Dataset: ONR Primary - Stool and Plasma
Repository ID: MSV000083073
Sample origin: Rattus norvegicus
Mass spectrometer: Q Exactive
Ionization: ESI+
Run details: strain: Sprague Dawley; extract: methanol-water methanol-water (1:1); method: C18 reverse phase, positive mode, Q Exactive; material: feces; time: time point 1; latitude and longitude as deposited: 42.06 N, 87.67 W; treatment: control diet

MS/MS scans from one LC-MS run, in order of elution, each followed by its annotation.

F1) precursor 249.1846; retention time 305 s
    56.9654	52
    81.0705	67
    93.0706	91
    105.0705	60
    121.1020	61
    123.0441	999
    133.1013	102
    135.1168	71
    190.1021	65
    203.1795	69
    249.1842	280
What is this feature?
Ion formula probably C16H25O2+. Estimated probability 0.88.
Assigned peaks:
  81.0705: C6H9+ (C10H16O2 lost)
  93.0706: C7H9+ (C9H16O2 lost)
  105.0705: C8H9+ (C8H16O2 lost)
  121.1020: C9H13+ (C7H12O2 lost)
  123.0441: C7H7O2+ (C9H18 lost)
  133.1013: C10H13+ (C6H12O2 lost)
  135.1168: C10H15+ (C6H10O2 lost)
  203.1795: C15H23+ (CH2O2 lost)
  249.1842: C16H25O2+ (precursor)

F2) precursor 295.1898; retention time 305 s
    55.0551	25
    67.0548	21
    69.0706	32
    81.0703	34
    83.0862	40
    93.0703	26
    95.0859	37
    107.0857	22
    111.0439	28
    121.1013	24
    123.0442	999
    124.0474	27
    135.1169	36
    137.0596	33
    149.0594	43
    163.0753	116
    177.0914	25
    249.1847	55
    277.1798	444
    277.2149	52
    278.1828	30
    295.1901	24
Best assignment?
Likely formula C17H26O4 ([M+H]+, ion C17H27O4+). Estimated probability 0.99.
Ranked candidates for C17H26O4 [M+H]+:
  O=C(O)CCCCCCCCCCc1cc(O)cc(O)c1 (in silico), p=0.20
  11-(3,4-dihydroxyphenyl)undecanoic acid, O=C(O)CCCCCCCCCCc1ccc(O)c(O)c1, p=0.04
  other, p=0.76
Assigned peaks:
  83.0862: C6H11+
  123.0442: C7H7O2+ (C10H20O2 lost)
  149.0594: C9H9O2+ (C8H18O2 lost)
  163.0753: C10H11O2+ (C7H16O2 lost)
  249.1847: C16H25O2+ (CH2O2 lost)
  277.1798: C17H25O3+ (H2O lost)
  295.1901: C17H27O4+ (precursor)

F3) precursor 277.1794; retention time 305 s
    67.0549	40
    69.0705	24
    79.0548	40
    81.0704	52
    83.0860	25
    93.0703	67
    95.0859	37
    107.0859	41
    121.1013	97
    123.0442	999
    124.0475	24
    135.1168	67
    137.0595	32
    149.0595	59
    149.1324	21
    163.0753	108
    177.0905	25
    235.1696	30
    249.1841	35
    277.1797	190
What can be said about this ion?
Ion formula C17H25O3+; adduct and structure open. Estimated probability 0.99. May be an in-source fragment of F2.
Assigned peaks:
  79.0548: C6H7+ (C11H18O3 lost)
  81.0704: C6H9+ (C11H16O3 lost)
  93.0703: C7H9+ (C10H16O3 lost)
  107.0859: C8H11+ (C9H14O3 lost)
  121.1013: C9H13+ (C8H12O3 lost)
  123.0442: C7H7O2+ (C10H18O lost)
  135.1168: C10H15+ (C7H10O3 lost)
  149.0595: C9H9O2+ (C8H16O lost)
  163.0753: C10H11O2+ (C7H14O lost)
  277.1797: C17H25O3+ (precursor)

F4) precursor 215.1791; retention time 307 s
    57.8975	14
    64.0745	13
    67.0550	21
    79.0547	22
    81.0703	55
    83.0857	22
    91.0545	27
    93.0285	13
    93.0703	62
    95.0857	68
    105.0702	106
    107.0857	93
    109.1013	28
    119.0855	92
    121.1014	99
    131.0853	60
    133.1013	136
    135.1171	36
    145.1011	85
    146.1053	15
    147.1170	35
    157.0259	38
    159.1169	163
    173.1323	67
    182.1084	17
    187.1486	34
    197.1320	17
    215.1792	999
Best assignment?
Ion formula C16H23+; adduct and structure open. Estimated probability 1.00.
Assigned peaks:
  67.0550: C5H7+ (C11H16 lost)
  79.0547: C6H7+ (C10H16 lost)
  81.0703: C6H9+ (C10H14 lost)
  83.0857: C6H11+ (C10H12 lost)
  91.0545: C7H7+ (C9H16 lost)
  93.0703: C7H9+ (C9H14 lost)
  95.0857: C7H11+ (C9H12 lost)
  105.0702: C8H9+ (C8H14 lost)
  107.0857: C8H11+ (C8H12 lost)
  109.1013: C8H13+ (C8H10 lost)
  119.0855: C9H11+ (C7H12 lost)
  121.1014: C9H13+ (C7H10 lost)
  131.0853: C10H11+ (C6H12 lost)
  133.1013: C10H13+ (C6H10 lost)
  135.1171: C10H15+ (C6H8 lost)
  145.1011: C11H13+ (C5H10 lost)
  147.1170: C11H15+ (C5H8 lost)
  159.1169: C12H15+ (C4H8 lost)
  173.1323: C13H17+ (C3H6 lost)
  187.1486: C14H19+ (C2H4 lost)
  215.1792: C16H23+ (precursor)

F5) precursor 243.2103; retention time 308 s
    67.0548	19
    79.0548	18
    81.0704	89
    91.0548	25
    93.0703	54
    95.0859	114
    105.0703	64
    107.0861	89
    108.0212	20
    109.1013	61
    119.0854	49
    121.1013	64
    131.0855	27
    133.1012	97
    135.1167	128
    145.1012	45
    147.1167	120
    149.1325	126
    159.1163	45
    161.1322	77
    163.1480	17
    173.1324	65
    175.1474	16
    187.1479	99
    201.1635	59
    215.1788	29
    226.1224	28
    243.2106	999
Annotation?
Ion formula C18H27+; adduct and structure open. Estimated probability 1.00.
Assigned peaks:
  67.0548: C5H7+ (C13H20 lost)
  79.0548: C6H7+ (C12H20 lost)
  81.0704: C6H9+ (C12H18 lost)
  91.0548: C7H7+ (C11H20 lost)
  93.0703: C7H9+ (C11H18 lost)
  95.0859: C7H11+ (C11H16 lost)
  105.0703: C8H9+ (C10H18 lost)
  107.0861: C8H11+ (C10H16 lost)
  109.1013: C8H13+ (C10H14 lost)
  119.0854: C9H11+ (C9H16 lost)
  121.1013: C9H13+ (C9H14 lost)
  131.0855: C10H11+ (C8H16 lost)
  133.1012: C10H13+ (C8H14 lost)
  135.1167: C10H15+ (C8H12 lost)
  145.1012: C11H13+ (C7H14 lost)
  147.1167: C11H15+ (C7H12 lost)
  149.1325: C11H17+ (C7H10 lost)
  159.1163: C12H15+ (C6H12 lost)
  161.1322: C12H17+ (C6H10 lost)
  163.1480: C12H19+ (C6H8 lost)
  173.1324: C13H17+ (C5H10 lost)
  187.1479: C14H19+ (C4H8 lost)
  201.1635: C15H21+ (C3H6 lost)
  243.2106: C18H27+ (precursor)
